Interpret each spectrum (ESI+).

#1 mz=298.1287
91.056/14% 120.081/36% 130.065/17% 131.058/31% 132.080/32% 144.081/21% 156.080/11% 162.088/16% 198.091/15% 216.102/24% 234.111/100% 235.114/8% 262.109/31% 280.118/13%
C14H20NO6+; most likely C14H19NO6 as [M+H]+. No structure assigned. (p = 0.98). Elutes at 0.7 min.
Peak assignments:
280.118 C14H18NO5+ loss of H2O
234.111 C13H16NO3+ loss of CH2O2 + H2O
216.102 C13H14NO2+ loss of CH6O4
198.091 C13H12NO+
156.080 C11H10N+
144.081 C10H10N+
132.080 C9H10N+
130.065 C9H8N+
120.081 C8H10N+
Possible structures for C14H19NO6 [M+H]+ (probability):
O=C(O)C(Cc1ccccc1)NCC1(O)OCC(O)C1O 28%
O=CC(NC(Cc1ccccc1)C(=O)O)C(O)C(O)CO (in silico) 5%
O=C(O)C(Cc1ccccc1)N=CC(O)C(O)C(O)CO (in silico) 3%
something else 64%

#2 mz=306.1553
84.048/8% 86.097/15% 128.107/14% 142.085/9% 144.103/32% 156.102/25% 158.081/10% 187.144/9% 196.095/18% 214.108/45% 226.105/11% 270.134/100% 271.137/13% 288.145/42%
C13H24NO7+; most likely C13H23NO7 as [M+H]+. No structure assigned. (p = 0.94). Elutes at 0.5 min.
Peak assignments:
288.145 C13H22NO6+ loss of H2O
270.134 C13H20NO5+ loss of 2 H2O
214.108 C10H16NO4+ loss of C3H8O3
158.081 C7H12NO3+
156.102 C8H14NO2+
144.103 C7H14NO2+
128.107 C7H14NO+
86.097 C5H12N+
Possible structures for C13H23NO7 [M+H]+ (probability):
CCOC(=O)C1CCCN1CC(=O)C(O)C(O)C(O)CO (in silico) 15%
CCOC(=O)C1CCCN1CC1(O)OC(CO)C(O)C1O (in silico) 3%
CCOC(=O)C1CCCN1CC1(O)OCC(O)C(O)C1O (in silico) 3%
something else 79%

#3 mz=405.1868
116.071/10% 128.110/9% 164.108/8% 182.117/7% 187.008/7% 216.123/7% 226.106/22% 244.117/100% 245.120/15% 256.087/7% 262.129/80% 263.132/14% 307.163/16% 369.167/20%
C17H29N2O9+; most likely C17H28N2O9 as [M+H]+. No structure assigned. Likely class: Carboxylic acids and derivatives. (p = 0.94). Elutes at 1.3 min.
Peak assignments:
369.167 C17H25N2O7+ loss of 2 H2O
262.129 C11H20NO6+
244.117 C11H18NO5+
226.106 C11H16NO4+
216.123 C10H18NO4+
187.008 C3H7O9+
182.117 C10H16NO2+
116.071 C5H10NO2+

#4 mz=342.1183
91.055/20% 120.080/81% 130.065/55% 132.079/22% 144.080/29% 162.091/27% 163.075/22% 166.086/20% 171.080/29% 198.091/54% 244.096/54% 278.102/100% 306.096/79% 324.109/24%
C15H20NO8+; most likely C15H19NO8 as [M+H]+. No structure assigned. (p = 0.99). Elutes at 0.5 min.
Peak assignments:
306.096 C15H16NO6+ loss of 2 H2O
278.102 C14H16NO5+ loss of CH2O2 + H2O
244.096 C14H14NO3+ loss of CH6O5
198.091 C13H12NO+
171.080 C12H11O+
166.086 C9H12NO2+
163.075 C10H11O2+
162.091 C10H12NO+
144.080 C10H10N+
130.065 C9H8N+
120.080 C8H10N+
91.055 C7H7+
Possible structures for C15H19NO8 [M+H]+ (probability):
O=C(O)C(Cc1ccccc1)NCC(=O)C(O)C(O)C(O)C(=O)O 13%
O=C(O)C(Cc1ccccc1)NC(=O)C1OC(O)C(O)C(O)C1O (in silico) 11%
something else 76%

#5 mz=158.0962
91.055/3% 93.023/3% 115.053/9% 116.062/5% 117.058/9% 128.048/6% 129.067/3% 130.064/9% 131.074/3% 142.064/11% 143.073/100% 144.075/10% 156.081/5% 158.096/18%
The ion is C11H12N+. Possibly formed in the source. (p = 0.98). Elutes at 1.9 min.
Peak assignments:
158.096 precursor
143.073 C10H9N+•
130.064 C9H8N+ loss of C2H4

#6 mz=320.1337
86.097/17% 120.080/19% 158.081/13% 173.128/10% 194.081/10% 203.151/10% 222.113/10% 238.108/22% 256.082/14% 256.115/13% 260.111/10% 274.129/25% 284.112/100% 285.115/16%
C13H22NO8+; most likely C13H21NO8 as [M+H]+. No structure assigned. Likely class: Carboxylic acids and derivatives. (p = 0.91). Elutes at 0.6 min.
Peak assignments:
284.112 C13H18NO6+ loss of 2 H2O
274.129 C12H20NO6+ loss of CH2O2
256.082 C11H14NO6+ loss of C2H8O2
238.108 C12H16NO4+ loss of CH6O4
194.081 C10H12NO3+
158.081 C7H12NO3+
120.080 C8H10N+
86.097 C5H12N+
Possible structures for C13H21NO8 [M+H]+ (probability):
CCOC(=O)C1CCCN1C(=O)C1OC(O)C(O)C(O)C1O (in silico) 15%
something else 85%

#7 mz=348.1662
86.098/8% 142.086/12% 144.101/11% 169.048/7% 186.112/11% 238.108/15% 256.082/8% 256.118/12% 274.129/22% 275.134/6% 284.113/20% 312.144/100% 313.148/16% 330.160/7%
C15H26NO8+; most likely C15H25NO8 as [M+H]+. No structure assigned. (p = 0.97). Elutes at 1.9 min.
Peak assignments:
312.144 C15H22NO6+ loss of 2 H2O
284.113 C13H18NO6+ loss of C2H8O2
274.129 C12H20NO6+ loss of C3H6O2
256.118 C12H18NO5+ loss of C3H8O3
238.108 C12H16NO4+
186.112 C9H16NO3+
142.086 C7H12NO2+

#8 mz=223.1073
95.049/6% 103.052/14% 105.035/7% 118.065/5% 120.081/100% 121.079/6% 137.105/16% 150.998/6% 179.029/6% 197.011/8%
C11H15N2O3+; most likely C11H14N2O3 as [M+H]+. No structure assigned. (p = 0.98). Elutes at 0.7 min.
Peak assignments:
120.081 C8H10N+
118.065 C8H8N+
95.049 C6H7O+
Possible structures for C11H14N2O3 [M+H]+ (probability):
Glycyl-phenylalanine, NCC(=O)NC(Cc1ccccc1)C(=O)O 30%
something else 70%

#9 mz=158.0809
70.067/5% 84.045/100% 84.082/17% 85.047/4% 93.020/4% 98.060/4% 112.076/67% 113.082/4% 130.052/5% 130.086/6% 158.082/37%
The ion is C7H12NO3+. (p = 1.00). Elutes at 0.6 min.
Peak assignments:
158.082 precursor
130.086 C6H12NO2+ loss of CO
112.076 C6H10NO+ loss of CH2O2
98.060 C5H8NO+ loss of C2H4O2
84.045 C4H6NO+ loss of C3H6O2
Possible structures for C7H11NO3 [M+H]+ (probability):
1-ethyl-5-oxopyrrolidine-2-carboxylic acid, CCN1C(=O)CCC1C(=O)O 13%
something else 87%

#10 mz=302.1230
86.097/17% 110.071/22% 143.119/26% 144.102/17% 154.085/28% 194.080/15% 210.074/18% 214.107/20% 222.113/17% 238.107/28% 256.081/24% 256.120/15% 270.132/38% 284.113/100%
The ion is C13H20NO7+. (p = 0.94). Elutes at 0.5 min.
Peak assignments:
284.113 C13H18NO6+ loss of H2O
256.081 C11H14NO6+ loss of C2H6O
238.107 C12H16NO4+ loss of CH2O2 + H2O
222.113 C12H16NO3+ loss of CH4O4
214.107 C10H16NO4+ loss of C3H4O3
154.085 C8H12NO2+
144.102 C7H14NO2+
86.097 C5H12N+

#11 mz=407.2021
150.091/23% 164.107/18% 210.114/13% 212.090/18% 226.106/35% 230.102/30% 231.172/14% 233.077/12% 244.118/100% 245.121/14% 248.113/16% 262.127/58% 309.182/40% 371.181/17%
C17H31N2O9+; most likely C17H30N2O9 as [M+H]+. No structure assigned. (p = 0.98). Elutes at 1.2 min.
Peak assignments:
371.181 C17H27N2O7+ loss of 2 H2O
309.182 C16H25N2O4+ loss of CH6O5
262.127 C11H20NO6+
248.113 C10H18NO6+
244.118 C11H18NO5+
233.077 C8H13N2O6+
230.102 C10H16NO5+
226.106 C11H16NO4+
210.114 C14H14N2+•
164.107 C10H14NO+
150.091 C9H12NO+

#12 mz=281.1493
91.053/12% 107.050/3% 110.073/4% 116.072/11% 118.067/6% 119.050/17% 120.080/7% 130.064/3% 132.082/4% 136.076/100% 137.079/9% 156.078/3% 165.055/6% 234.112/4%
C14H21N2O4+; most likely C14H20N2O4 as [M+H]+. No structure assigned. Likely class: Carboxylic acids and derivatives. (p = 0.97). Elutes at 0.7 min.
Peak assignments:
234.112 C13H16NO3+ loss of CH5NO
165.055 C9H9O3+
136.076 C8H10NO+
120.080 C8H10N+
119.050 C8H7O+
91.053 C7H7+
Possible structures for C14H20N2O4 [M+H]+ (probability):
CCCC(N)C(=O)NC(Cc1ccc(O)cc1)C(=O)O 11%
Tyrosyl-Valine, CC(C)C(NC(=O)C(N)Cc1ccc(O)cc1)C(=O)O 5%
CCC(CN)C(=O)NC(Cc1ccc(O)cc1)C(=O)O 3%
something else 81%

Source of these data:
Source given for the study: food metagenome
Mass spectrometer: maXis
Sample: method: dilution 1x; material: Lorimar 2014 80% Sangiovese, 15% Merlot, 5 % Cabernet Sauvignon-15.3% ABV
Study: GFOP - subsets - Qemistree
Accession: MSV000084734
